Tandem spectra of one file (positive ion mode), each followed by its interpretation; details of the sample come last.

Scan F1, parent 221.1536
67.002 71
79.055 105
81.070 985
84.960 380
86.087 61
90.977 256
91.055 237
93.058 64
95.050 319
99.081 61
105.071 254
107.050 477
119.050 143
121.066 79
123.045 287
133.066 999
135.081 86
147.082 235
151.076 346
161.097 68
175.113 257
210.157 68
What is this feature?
Likely formula C14H20O2 ([M+H]+, ion C14H21O2+). (p = 0.92). It comes off at 10.3 min.
Candidates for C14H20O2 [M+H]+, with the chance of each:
1-(2-ethoxyphenyl)-4-methylpentan-1-one, CCOc1ccccc1C(=O)CCC(C)C, p=0.08
1-(4-ethoxyphenyl)-4-methylpentan-1-one, CCOc1ccc(C(=O)CCC(C)C)cc1, p=0.08
other, p=0.84
Assigned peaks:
m/z 161.097 C11H13O+
m/z 151.076 C9H11O2+
m/z 147.082 C10H11O+
m/z 135.081 C9H11O+
m/z 133.066 C9H9O+
m/z 123.045 C7H7O2+
m/z 121.066 C8H9O+
m/z 119.050 C8H7O+
m/z 107.050 C7H7O+
m/z 105.071 C8H9+
m/z 99.081 C6H11O+
m/z 95.050 C6H7O+
m/z 91.055 C7H7+
m/z 81.070 C6H9+
m/z 79.055 C6H7+

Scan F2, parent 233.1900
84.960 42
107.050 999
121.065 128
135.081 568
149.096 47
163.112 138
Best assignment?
The ion is C16H25O+. (p = 1.00). It comes off at 10.4 min.
Assigned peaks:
m/z 163.112 C11H15O+
m/z 149.096 C10H13O+
m/z 135.081 C9H11O+
m/z 121.065 C8H9O+
m/z 107.050 C7H7O+

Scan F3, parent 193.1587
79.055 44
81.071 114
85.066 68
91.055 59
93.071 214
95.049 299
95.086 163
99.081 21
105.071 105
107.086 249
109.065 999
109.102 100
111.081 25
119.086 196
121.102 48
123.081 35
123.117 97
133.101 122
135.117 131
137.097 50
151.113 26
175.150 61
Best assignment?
The ion is C13H21O+. (p = 1.00). It comes off at 10.2 min.
Candidates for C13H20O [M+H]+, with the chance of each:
Ionone, CC(=O)C=CC1C(C)=CCCC1(C)C, p=0.39
pseudoionone, CC(=O)C=CC=C(C)CCC=C(C)C, p=0.10
7-methyl-4-propan-2-yl-1,3,3a,4,5,7a-hexahydroinden-2-one, CC1=CCC(C(C)C)C2CC(=O)CC12, p=0.04
other, p=0.47
Assigned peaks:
m/z 137.097 C9H13O+
m/z 135.117 C10H15+
m/z 133.101 C10H13+
m/z 123.117 C9H15+
m/z 121.102 C9H13+
m/z 119.086 C9H11+
m/z 109.102 C8H13+
m/z 109.065 C7H9O+
m/z 107.086 C8H11+
m/z 105.071 C8H9+
m/z 95.086 C7H11+
m/z 95.049 C6H7O+
m/z 93.071 C7H9+
m/z 91.055 C7H7+
m/z 85.066 C5H9O+
m/z 81.071 C6H9+
m/z 79.055 C6H7+

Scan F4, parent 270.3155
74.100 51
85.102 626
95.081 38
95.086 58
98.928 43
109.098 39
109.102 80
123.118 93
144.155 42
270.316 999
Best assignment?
The ion is C18H40N+. Likely class: Organonitrogen compounds. (p = 1.00). It comes off at 10.2 min.
Assigned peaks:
m/z 270.316 precursor
m/z 85.102 C6H13+

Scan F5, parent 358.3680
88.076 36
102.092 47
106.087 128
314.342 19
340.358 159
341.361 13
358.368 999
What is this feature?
The ion is C22H48NO2+. (p = 1.00). It comes off at 10.2 min.
Assigned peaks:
m/z 358.368 precursor
m/z 340.358 C22H46NO+
m/z 314.342 C20H44NO+

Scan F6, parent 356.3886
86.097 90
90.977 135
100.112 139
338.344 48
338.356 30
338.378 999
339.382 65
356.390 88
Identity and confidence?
Likely formula C23H49NO ([M+H]+, ion C23H50NO+). (p = 0.98). It comes off at 10.3 min.
Assigned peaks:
m/z 356.390 precursor
m/z 338.378 C23H48N+
m/z 100.112 C6H14N+
m/z 86.097 C5H12N+

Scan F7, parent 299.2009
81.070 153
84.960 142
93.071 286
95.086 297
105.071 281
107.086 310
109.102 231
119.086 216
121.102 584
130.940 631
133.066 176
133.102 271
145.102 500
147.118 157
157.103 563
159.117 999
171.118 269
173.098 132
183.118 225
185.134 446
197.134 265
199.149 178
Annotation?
The ion is C20H27O2+. (p = 0.98). It comes off at 10.2 min.
Assigned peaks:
m/z 199.149 C15H19+
m/z 185.134 C14H17+
m/z 183.118 C14H15+
m/z 171.118 C13H15+
m/z 159.117 C12H15+
m/z 147.118 C11H15+
m/z 145.102 C11H13+
m/z 133.102 C10H13+
m/z 133.066 C9H9O+
m/z 121.102 C9H13+
m/z 119.086 C9H11+
m/z 109.102 C8H13+
m/z 107.086 C8H11+
m/z 105.071 C8H9+
m/z 95.086 C7H11+
m/z 93.071 C7H9+
m/z 81.070 C6H9+

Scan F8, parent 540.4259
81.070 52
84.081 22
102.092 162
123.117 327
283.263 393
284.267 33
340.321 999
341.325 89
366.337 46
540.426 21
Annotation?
The ion is C31H58NO6+. (p = 0.96). It comes off at 10.4 min.
Assigned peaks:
m/z 540.426 precursor
m/z 366.337 C23H44NO2+
m/z 340.321 C21H42NO2+
m/z 283.263 C18H35O2+
m/z 123.117 C9H15+
m/z 102.092 C5H12NO+
m/z 81.070 C6H9+

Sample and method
MS platform: Thermo Fusion
This injection: run type: standard; material: metabolite standards
Data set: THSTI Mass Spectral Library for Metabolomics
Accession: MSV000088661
